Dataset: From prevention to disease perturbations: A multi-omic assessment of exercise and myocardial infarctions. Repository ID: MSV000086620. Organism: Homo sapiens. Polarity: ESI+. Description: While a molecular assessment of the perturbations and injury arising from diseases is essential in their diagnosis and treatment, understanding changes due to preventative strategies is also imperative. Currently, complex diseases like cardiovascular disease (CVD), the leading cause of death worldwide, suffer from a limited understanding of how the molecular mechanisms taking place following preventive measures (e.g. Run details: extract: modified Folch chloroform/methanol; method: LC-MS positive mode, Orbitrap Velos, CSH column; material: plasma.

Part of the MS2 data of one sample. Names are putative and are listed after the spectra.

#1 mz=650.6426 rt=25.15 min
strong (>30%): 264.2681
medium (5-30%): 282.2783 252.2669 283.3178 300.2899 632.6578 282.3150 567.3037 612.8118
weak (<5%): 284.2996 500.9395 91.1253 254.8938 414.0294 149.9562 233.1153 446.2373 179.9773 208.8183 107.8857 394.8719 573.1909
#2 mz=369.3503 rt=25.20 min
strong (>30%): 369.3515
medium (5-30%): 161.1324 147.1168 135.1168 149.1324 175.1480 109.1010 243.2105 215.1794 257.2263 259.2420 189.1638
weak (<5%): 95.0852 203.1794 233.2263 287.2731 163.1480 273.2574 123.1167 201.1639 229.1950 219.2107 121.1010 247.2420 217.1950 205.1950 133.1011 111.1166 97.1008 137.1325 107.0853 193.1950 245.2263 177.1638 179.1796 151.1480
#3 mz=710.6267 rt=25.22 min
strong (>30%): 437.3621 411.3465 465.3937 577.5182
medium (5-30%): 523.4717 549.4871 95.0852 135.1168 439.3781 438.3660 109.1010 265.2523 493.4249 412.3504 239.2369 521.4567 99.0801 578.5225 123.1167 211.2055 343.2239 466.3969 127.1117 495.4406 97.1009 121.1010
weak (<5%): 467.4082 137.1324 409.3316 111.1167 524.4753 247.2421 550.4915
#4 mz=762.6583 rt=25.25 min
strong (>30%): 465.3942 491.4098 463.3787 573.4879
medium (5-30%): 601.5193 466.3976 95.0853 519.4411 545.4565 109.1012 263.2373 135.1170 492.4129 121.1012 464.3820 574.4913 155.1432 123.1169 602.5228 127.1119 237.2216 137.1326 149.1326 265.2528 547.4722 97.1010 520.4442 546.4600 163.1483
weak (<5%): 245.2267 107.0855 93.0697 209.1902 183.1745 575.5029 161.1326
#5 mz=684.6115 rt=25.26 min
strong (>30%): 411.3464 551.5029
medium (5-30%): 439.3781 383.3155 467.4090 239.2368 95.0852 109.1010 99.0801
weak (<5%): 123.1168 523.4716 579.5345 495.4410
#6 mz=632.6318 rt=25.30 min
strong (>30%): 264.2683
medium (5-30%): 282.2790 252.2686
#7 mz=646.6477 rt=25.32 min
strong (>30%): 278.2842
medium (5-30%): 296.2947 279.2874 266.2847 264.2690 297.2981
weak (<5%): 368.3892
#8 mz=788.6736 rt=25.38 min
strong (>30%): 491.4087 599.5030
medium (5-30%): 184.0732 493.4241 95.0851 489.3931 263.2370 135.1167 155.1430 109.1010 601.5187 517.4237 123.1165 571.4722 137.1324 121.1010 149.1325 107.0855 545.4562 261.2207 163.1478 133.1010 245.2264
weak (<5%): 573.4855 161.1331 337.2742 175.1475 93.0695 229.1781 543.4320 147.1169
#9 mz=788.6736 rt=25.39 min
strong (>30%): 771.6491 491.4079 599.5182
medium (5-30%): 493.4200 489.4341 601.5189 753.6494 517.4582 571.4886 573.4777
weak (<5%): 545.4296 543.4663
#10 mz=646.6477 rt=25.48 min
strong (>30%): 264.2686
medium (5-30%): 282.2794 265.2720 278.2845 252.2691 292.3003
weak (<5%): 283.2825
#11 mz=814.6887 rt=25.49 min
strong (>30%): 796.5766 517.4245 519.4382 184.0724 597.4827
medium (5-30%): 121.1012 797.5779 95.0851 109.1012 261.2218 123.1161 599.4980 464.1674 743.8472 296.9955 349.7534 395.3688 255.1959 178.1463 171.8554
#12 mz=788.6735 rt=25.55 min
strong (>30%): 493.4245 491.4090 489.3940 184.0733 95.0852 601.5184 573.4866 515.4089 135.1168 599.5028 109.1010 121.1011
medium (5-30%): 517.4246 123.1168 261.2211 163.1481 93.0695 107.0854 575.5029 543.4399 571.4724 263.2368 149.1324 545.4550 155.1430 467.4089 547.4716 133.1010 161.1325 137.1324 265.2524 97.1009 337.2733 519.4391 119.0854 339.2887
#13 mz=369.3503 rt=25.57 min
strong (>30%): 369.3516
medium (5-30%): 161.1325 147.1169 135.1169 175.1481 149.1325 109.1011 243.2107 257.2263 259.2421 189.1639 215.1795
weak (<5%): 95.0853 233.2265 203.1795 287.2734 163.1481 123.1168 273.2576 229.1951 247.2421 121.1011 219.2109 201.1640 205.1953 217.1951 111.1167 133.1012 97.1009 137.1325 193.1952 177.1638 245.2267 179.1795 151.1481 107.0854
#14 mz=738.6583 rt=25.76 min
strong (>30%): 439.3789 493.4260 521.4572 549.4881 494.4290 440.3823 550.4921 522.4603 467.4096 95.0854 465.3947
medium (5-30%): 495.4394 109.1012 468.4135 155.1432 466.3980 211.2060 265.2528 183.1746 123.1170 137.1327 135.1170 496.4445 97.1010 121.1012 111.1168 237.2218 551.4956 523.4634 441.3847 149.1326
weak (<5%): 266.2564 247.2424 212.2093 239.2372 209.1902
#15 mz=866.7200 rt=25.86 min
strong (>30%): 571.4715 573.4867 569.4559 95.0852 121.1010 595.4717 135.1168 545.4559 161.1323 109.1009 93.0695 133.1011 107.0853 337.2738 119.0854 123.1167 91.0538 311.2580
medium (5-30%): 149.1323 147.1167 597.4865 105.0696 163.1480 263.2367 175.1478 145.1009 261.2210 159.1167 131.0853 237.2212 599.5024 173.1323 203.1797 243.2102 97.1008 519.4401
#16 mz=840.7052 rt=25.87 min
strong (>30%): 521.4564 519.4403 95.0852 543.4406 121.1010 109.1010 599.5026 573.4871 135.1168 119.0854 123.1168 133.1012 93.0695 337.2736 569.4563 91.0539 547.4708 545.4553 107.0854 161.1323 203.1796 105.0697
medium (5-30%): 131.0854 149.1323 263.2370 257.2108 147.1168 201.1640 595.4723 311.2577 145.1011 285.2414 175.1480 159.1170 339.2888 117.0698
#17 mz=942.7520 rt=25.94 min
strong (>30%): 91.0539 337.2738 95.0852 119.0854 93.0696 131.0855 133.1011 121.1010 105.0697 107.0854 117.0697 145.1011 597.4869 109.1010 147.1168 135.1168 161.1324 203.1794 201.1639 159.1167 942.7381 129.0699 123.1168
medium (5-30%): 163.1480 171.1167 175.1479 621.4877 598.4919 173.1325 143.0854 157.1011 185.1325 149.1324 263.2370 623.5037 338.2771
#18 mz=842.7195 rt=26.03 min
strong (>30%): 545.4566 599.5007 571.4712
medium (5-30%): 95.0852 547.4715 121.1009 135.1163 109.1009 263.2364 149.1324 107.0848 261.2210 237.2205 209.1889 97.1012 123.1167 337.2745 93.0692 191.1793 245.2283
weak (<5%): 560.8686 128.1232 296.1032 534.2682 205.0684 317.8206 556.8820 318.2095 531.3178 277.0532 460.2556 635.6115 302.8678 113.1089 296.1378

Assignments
1 (650.6426): Level 3: Cer 18:1;O2/24:0 | C42H83NO3 | [M+H]+.
Peak assignments: 264.2681: C18H34N+ | 282.2783: C18H36NO+ | 282.3150: C19H40N+ | 300.2899: C18H38NO2+
2 (369.3503): The ion is C27H45+. Class: Steroids and steroid derivatives. (p = 1.00).
Peak assignments: 95.0852: C7H11+ | 97.1008: C7H13+ | 107.0853: C8H11+ | 109.1010: C8H13+ | 111.1166: C8H15+ | 121.1010: C9H13+ | 123.1167: C9H15+ | 133.1011: C10H13+ | 135.1168: C10H15+ | 137.1325: C10H17+ | 147.1168: C11H15+ | 149.1324: C11H17+ | 151.1480: C11H19+ | 161.1324: C12H17+ | 163.1480: C12H19+ | 175.1480: C13H19+ loss of C14H26 | 177.1638: C13H21+ loss of C14H24 | 179.1796: C13H23+ loss of C14H22 | 189.1638: C14H21+ loss of C13H24 | 193.1950: C14H25+ loss of C13H20 | 201.1639: C15H21+ loss of C12H24 | 203.1794: C15H23+ loss of C12H22 | 205.1950: C15H25+ loss of C12H20 | 215.1794: C16H23+ loss of C11H22 | 217.1950: C16H25+ loss of C11H20 | 219.2107: C16H27+ loss of C11H18 | 229.1950: C17H25+ loss of C10H20 | 233.2263: C17H29+ loss of C10H16 | 243.2105: C18H27+ loss of C9H18 | 245.2263: C18H29+ loss of C9H16 | 247.2420: C18H31+ loss of C9H14 | 257.2263: C19H29+ loss of C8H16 | 259.2420: C19H31+ loss of C8H14 | 273.2574: C20H33+ loss of C7H12 | 287.2731: C21H35+ loss of C6H10 | 369.3515: C27H45+ precursor
3 (710.6267): Lipid: TG 40:1 (C43H80O6, [M+NH4]+).
Peak assignments: 95.0852: C7H11+ | 97.1009: C7H13+ | 99.0801: C6H11O+ | 109.1010: C8H13+ | 121.1010: C9H13+ | 123.1167: C9H15+ | 127.1117: C8H15O+ | 135.1168: C10H15+ | 137.1324: C10H17+ | 211.2055: C14H27O+ | 239.2369: C16H31O+ | 265.2523: C18H33O+ | 411.3465: C25H47O4+ | 437.3621: C27H49O4+ | 439.3781: C27H51O4+ | 465.3937: C29H53O4+ | 467.4082: C29H55O4+ | 493.4249: C31H57O4+ | 495.4406: C31H59O4+ | 521.4567: C33H61O4+ loss of C10H23NO2 | 523.4717: C33H63O4+ loss of C10H21NO2 | 549.4871: C35H65O4+ loss of C8H19NO2 | 577.5182: C37H69O4+ loss of C6H15NO2
4 (762.6583): [M+NH4]+ of TG 44:3, C47H84O6 (rule-based lipid annotation).
Peak assignments: 93.0697: C7H9+ | 95.0853: C7H11+ | 97.1010: C7H13+ | 107.0855: C8H11+ | 109.1012: C8H13+ | 121.1012: C9H13+ | 123.1169: C9H15+ | 127.1119: C8H15O+ | 135.1170: C10H15+ | 137.1326: C10H17+ | 149.1326: C11H17+ | 155.1432: C10H19O+ | 163.1483: C12H19+ | 209.1902: C14H25O+ | 237.2216: C16H29O+ | 245.2267: C18H29+ | 263.2373: C18H31O+ | 265.2528: C18H33O+ | 463.3787: C29H51O4+ | 465.3942: C29H53O4+ | 491.4098: C31H55O4+ | 519.4411: C33H59O4+ | 545.4565: C35H61O4+ | 547.4722: C35H63O4+ | 573.4879: C37H65O4+ loss of C10H23NO2 | 601.5193: C39H69O4+ loss of C8H19NO2
5 (684.6115): Lipid: TG 38:0 (C41H78O6, [M+NH4]+). Only the total of carbons and double bonds is known.
Peak assignments: 95.0852: C7H11+ | 99.0801: C6H11O+ | 109.1010: C8H13+ | 123.1168: C9H15+ | 239.2368: C16H31O+ | 383.3155: C23H43O4+ | 411.3464: C25H47O4+ | 439.3781: C27H51O4+ | 467.4090: C29H55O4+ | 551.5029: C35H67O4+ loss of C6H15NO2
6 (632.6318): Fragments are those of a ceramide. Mass fits Cer 18:1;O2/24:0, C42H83NO3, as [M+H-H2O]+.
Peak assignments: 252.2686: C17H34N+ | 264.2683: C18H34N+ | 282.2790: C18H36NO+
7 (646.6477): The ion is C43H84NO2+. Class: Sphingolipids. (p = 0.99).
Peak assignments: 264.2690: C18H34N+ | 266.2847: C18H36N+ | 278.2842: C19H36N+ | 296.2947: C19H38NO+
8 (788.6736): Lipid: TG 46:4 (C49H86O6, [M+NH4]+).
Peak assignments: 95.0851: C7H11+ | 107.0855: C8H11+ | 109.1010: C8H13+ | 121.1010: C9H13+ | 123.1165: C9H15+ | 133.1010: C10H13+ | 135.1167: C10H15+ | 137.1324: C10H17+ | 149.1325: C11H17+ | 155.1430: C10H19O+ | 161.1331: C12H17+ | 163.1478: C12H19+ | 245.2264: C18H29+ | 261.2207: C18H29O+ | 263.2370: C18H31O+ | 489.3931: C31H53O4+ | 491.4087: C31H55O4+ | 493.4241: C31H57O4+ | 517.4237: C33H57O4+ | 545.4562: C35H61O4+ | 571.4722: C37H63O4+ | 573.4855: C37H65O4+ | 599.5030: C39H67O4+ loss of C10H23NO2 | 601.5187: C39H69O4+ loss of C10H21NO2
9 (788.6736): Tentative composition C49H90NO6+.
Peak assignments: 491.4079: C31H55O4+ | 517.4582: C34H61O3+ | 601.5189: C39H69O4+ loss of C10H21NO2 | 771.6491: C49H87O6+ loss of NH3
10 (646.6477): Head-group and chain ions give ceramide: Cer 18:1;O2/25:0, C43H85NO3, [M+H-H2O]+.
Peak assignments: 252.2691: C17H34N+ | 264.2686: C18H34N+ | 278.2845: C19H36N+ | 282.2794: C18H36NO+ | 292.3003: C20H38N+
11 (814.6887): Level 3: TG 48:5 | C51H88O6 | [M+NH4]+.
Peak assignments: 95.0851: C7H11+ | 109.1012: C8H13+ | 121.1012: C9H13+ | 123.1161: C9H15+ | 255.1959: C15H27O3+ | 261.2218: C18H29O+ | 517.4245: C33H57O4+ | 519.4382: C33H59O4+
12 (788.6735): Lipid: TG 46:4 (C49H86O6, [M+NH4]+).
Peak assignments: 93.0695: C7H9+ | 95.0852: C7H11+ | 97.1009: C7H13+ | 107.0854: C8H11+ | 109.1010: C8H13+ | 119.0854: C9H11+ | 121.1011: C9H13+ | 123.1168: C9H15+ | 133.1010: C10H13+ | 135.1168: C10H15+ | 137.1324: C10H17+ | 149.1324: C11H17+ | 155.1430: C10H19O+ | 161.1325: C12H17+ | 163.1481: C12H19+ | 261.2211: C18H29O+ | 263.2368: C18H31O+ | 265.2524: C18H33O+ | 337.2733: C21H37O3+ | 339.2887: C21H39O3+ | 467.4089: C29H55O4+ | 489.3940: C31H53O4+ | 491.4090: C31H55O4+ | 493.4245: C31H57O4+ | 515.4089: C33H55O4+ | 517.4246: C33H57O4+ | 519.4391: C33H59O4+ | 543.4399: C35H59O4+ | 545.4550: C35H61O4+ | 547.4716: C35H63O4+ | 571.4724: C37H63O4+ | 573.4866: C37H65O4+ | 575.5029: C37H67O4+ | 599.5028: C39H67O4+ loss of C10H23NO2 | 601.5184: C39H69O4+ loss of C10H21NO2
13 (369.3503): The ion is C27H45+. Class: Steroids and steroid derivatives.
Peak assignments: 95.0853: C7H11+ | 97.1009: C7H13+ | 107.0854: C8H11+ | 109.1011: C8H13+ | 111.1167: C8H15+ | 121.1011: C9H13+ | 123.1168: C9H15+ | 133.1012: C10H13+ | 135.1169: C10H15+ | 137.1325: C10H17+ | 147.1169: C11H15+ | 149.1325: C11H17+ | 151.1481: C11H19+ | 161.1325: C12H17+ | 163.1481: C12H19+ | 175.1481: C13H19+ loss of C14H26 | 177.1638: C13H21+ loss of C14H24 | 179.1795: C13H23+ loss of C14H22 | 189.1639: C14H21+ loss of C13H24 | 193.1952: C14H25+ loss of C13H20 | 201.1640: C15H21+ loss of C12H24 | 203.1795: C15H23+ loss of C12H22 | 205.1953: C15H25+ loss of C12H20 | 215.1795: C16H23+ loss of C11H22 | 217.1951: C16H25+ loss of C11H20 | 219.2109: C16H27+ loss of C11H18 | 229.1951: C17H25+ loss of C10H20 | 233.2265: C17H29+ loss of C10H16 | 243.2107: C18H27+ loss of C9H18 | 245.2267: C18H29+ loss of C9H16 | 247.2421: C18H31+ loss of C9H14 | 257.2263: C19H29+ loss of C8H16 | 259.2421: C19H31+ loss of C8H14 | 273.2576: C20H33+ loss of C7H12 | 287.2734: C21H35+ loss of C6H10 | 369.3516: C27H45+ precursor
14 (738.6583): Lipid: TG 42:1 (C45H84O6, [M+NH4]+). Only the total of carbons and double bonds is known.
Peak assignments: 95.0854: C7H11+ | 97.1010: C7H13+ | 109.1012: C8H13+ | 111.1168: C8H15+ | 121.1012: C9H13+ | 123.1170: C9H15+ | 135.1170: C10H15+ | 137.1327: C10H17+ | 149.1326: C11H17+ | 155.1432: C10H19O+ | 183.1746: C12H23O+ | 211.2060: C14H27O+ | 237.2218: C16H29O+ | 247.2424: C18H31+ | 265.2528: C18H33O+ | 439.3789: C27H51O4+ | 465.3947: C29H53O4+ | 467.4096: C29H55O4+ | 493.4260: C31H57O4+ | 495.4394: C31H59O4+ | 521.4572: C33H61O4+ | 549.4881: C35H65O4+ loss of C10H23NO2
15 (866.7200): [M+NH4]+ of TG 52:7, C55H92O6 (rule-based lipid annotation).
Peak assignments: 91.0538: C7H7+ | 93.0695: C7H9+ | 95.0852: C7H11+ | 97.1008: C7H13+ | 105.0696: C8H9+ | 107.0853: C8H11+ | 109.1009: C8H13+ | 119.0854: C9H11+ | 121.1010: C9H13+ | 123.1167: C9H15+ | 131.0853: C10H11+ | 133.1011: C10H13+ | 135.1168: C10H15+ | 145.1009: C11H13+ | 147.1167: C11H15+ | 149.1323: C11H17+ | 159.1167: C12H15+ | 161.1323: C12H17+ | 163.1480: C12H19+ | 173.1323: C13H17+ | 175.1478: C13H19+ | 203.1797: C15H23+ | 237.2212: C16H29O+ | 243.2102: C18H27+ | 261.2210: C18H29O+ | 263.2367: C18H31O+ | 311.2580: C19H35O3+ | 337.2738: C21H37O3+ | 519.4401: C33H59O4+ | 545.4559: C35H61O4+ | 569.4559: C37H61O4+ | 571.4715: C37H63O4+ | 573.4867: C37H65O4+ | 595.4717: C39H63O4+ | 597.4865: C39H65O4+ | 599.5024: C39H67O4+
16 (840.7052): triacylglycerol; TG 50:6; C53H90O6; [M+NH4]+.
Peak assignments: 91.0539: C7H7+ | 93.0695: C7H9+ | 95.0852: C7H11+ | 105.0697: C8H9+ | 107.0854: C8H11+ | 109.1010: C8H13+ | 117.0698: C9H9+ | 119.0854: C9H11+ | 121.1010: C9H13+ | 123.1168: C9H15+ | 131.0854: C10H11+ | 133.1012: C10H13+ | 135.1168: C10H15+ | 145.1011: C11H13+ | 147.1168: C11H15+ | 149.1323: C11H17+ | 159.1170: C12H15+ | 161.1323: C12H17+ | 175.1480: C13H19+ | 201.1640: C15H21+ | 203.1796: C15H23+ | 257.2108: C15H29O3+ | 263.2370: C18H31O+ | 285.2414: C17H33O3+ | 311.2577: C19H35O3+ | 337.2736: C21H37O3+ | 339.2888: C21H39O3+ | 519.4403: C33H59O4+ | 521.4564: C33H61O4+ | 543.4406: C35H59O4+ | 545.4553: C35H61O4+ | 547.4708: C35H63O4+ | 569.4563: C37H61O4+ | 573.4871: C37H65O4+ | 595.4723: C39H63O4+ | 599.5026: C39H67O4+
17 (942.7520): Level 3: TG 58:11 | C61H96O6 | [M+NH4]+.
Peak assignments: 91.0539: C7H7+ | 93.0696: C7H9+ | 95.0852: C7H11+ | 105.0697: C8H9+ | 107.0854: C8H11+ | 109.1010: C8H13+ | 117.0697: C9H9+ | 119.0854: C9H11+ | 121.1010: C9H13+ | 123.1168: C9H15+ | 129.0699: C10H9+ | 131.0855: C10H11+ | 133.1011: C10H13+ | 135.1168: C10H15+ | 143.0854: C11H11+ | 145.1011: C11H13+ | 147.1168: C11H15+ | 149.1324: C11H17+ | 157.1011: C12H13+ | 159.1167: C12H15+ | 161.1324: C12H17+ | 163.1480: C12H19+ | 171.1167: C13H15+ | 173.1325: C13H17+ | 175.1479: C13H19+ | 185.1325: C14H17+ | 201.1639: C15H21+ | 203.1794: C15H23+ | 263.2370: C18H31O+ | 337.2738: C21H37O3+ | 597.4869: C39H65O4+ | 598.4919: C39H66O4+• | 621.4877: C41H65O4+ | 623.5037: C41H67O4+
18 (842.7195): Level 3: TG 50:5 | C53H92O6 | [M+NH4]+. Sum composition; the individual chains are not resolved.
Peak assignments: 93.0692: C7H9+ | 95.0852: C7H11+ | 97.1012: C7H13+ | 107.0848: C8H11+ | 109.1009: C8H13+ | 121.1009: C9H13+ | 123.1167: C9H15+ | 135.1163: C10H15+ | 149.1324: C11H17+ | 191.1793: C14H23+ | 209.1889: C14H25O+ | 237.2205: C16H29O+ | 261.2210: C18H29O+ | 263.2364: C18H31O+ | 337.2745: C21H37O3+ | 545.4566: C35H61O4+ | 547.4715: C35H63O4+ | 571.4712: C37H63O4+ | 599.5007: C39H67O4+
